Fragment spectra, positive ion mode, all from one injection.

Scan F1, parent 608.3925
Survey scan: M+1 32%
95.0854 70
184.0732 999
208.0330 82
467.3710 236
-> Main product ions: 467.3710 C28H51O5+, 184.0732 C5H15NO4P+, 95.0854 C7H11+. Ion formula C30H59NO9P+; adduct and structure open. Likely class: Glycerophospholipids. Observed at 4.0 min. Collision energy 30.

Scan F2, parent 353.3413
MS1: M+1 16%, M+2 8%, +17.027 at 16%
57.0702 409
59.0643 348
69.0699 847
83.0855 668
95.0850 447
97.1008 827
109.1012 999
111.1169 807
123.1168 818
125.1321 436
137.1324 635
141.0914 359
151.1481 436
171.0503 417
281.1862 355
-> Main product ions: 109.1012 C8H13+, 69.0699 C5H9+. Ion C23H45O2+, likely [M+H]+ of C23H44O2; structure open. Observed at 4.0 min. Collision energy 30.

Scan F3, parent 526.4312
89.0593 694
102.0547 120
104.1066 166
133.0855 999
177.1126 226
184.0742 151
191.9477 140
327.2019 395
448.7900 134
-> Ion C27H60NO8+, likely [M+NH4]+ of C27H56O8; structure open. Observed at 4.1 min. Collision energy 30.
Chance of each structure for C27H56O8 [M+NH4]+: 0.19 CCCCCCCCCCCCCOCCOCCOCCOCCOCCOCCOCCO | 0.10 CCCCCCCCCCCC(C)OCCOCCOCCOCCOCCOCCOCCO (in silico) | 0.71 other

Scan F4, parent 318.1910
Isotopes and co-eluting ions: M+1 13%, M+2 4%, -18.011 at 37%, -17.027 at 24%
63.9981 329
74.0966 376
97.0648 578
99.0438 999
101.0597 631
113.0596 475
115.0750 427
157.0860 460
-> Fragment formulas: 101.0597 C5H9O2+, 99.0438 C5H7O2+. Ion formula C15H28NO6+; adduct and structure open. Observed at 4.0 min. Collision energy 30.

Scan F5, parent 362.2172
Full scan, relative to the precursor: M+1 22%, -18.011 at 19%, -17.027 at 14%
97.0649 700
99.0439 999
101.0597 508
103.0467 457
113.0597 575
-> Ion formula C17H32NO7+; adduct and structure open. Observed at 4.0 min. Collision energy 30.
Chance of each structure for C17H28O7 [M+NH4]+: 0.26 [6-oxo-6-(2-prop-2-enoyloxyethoxy)hexyl] 6-hydroxyhexanoate, C=CC(=O)OCCOC(=O)CCCCCOC(=O)CCCCCO | 0.04 C=C(C)C(=O)OCCOC(C1COC(C)(C)O1)C1COC(C)(C)O1 | 0.70 other

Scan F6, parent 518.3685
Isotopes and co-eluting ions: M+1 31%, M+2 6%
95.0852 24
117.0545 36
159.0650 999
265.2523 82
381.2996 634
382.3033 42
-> Peaks explained: 381.2996 C23H41O4+, 265.2523 C18H33O+, 159.0650 C7H11O4+. Ion formula C27H52NO8+; adduct and structure open. Observed at 4.0 min. Collision energy 30.

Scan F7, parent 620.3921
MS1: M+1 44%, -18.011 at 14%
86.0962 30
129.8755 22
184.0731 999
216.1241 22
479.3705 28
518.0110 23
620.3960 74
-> Ion formula C31H59NO9P+; adduct and structure open. Likely class: Glycerophospholipids. Observed at 4.1 min. Collision energy 30.

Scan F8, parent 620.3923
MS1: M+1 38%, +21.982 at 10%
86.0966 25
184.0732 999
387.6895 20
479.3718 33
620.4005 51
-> Ion formula C31H59NO9P+; adduct and structure open. Likely class: Glycerophospholipids. Observed at 4.0 min. Collision energy 30.

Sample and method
Organism or sample type: Caenorhabditis elegans
Instrument: Thermo Orbitrap ID-X Tribrid
Material: whole worms (day 1 adults)
Genotype: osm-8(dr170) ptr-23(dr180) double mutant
Medium: NGM plates with OP50, 51 mM NaCl
Time: day 1 adult
Method: positive mode lipidomics, C18
This injection: sample source: C.Elegans tissue
Data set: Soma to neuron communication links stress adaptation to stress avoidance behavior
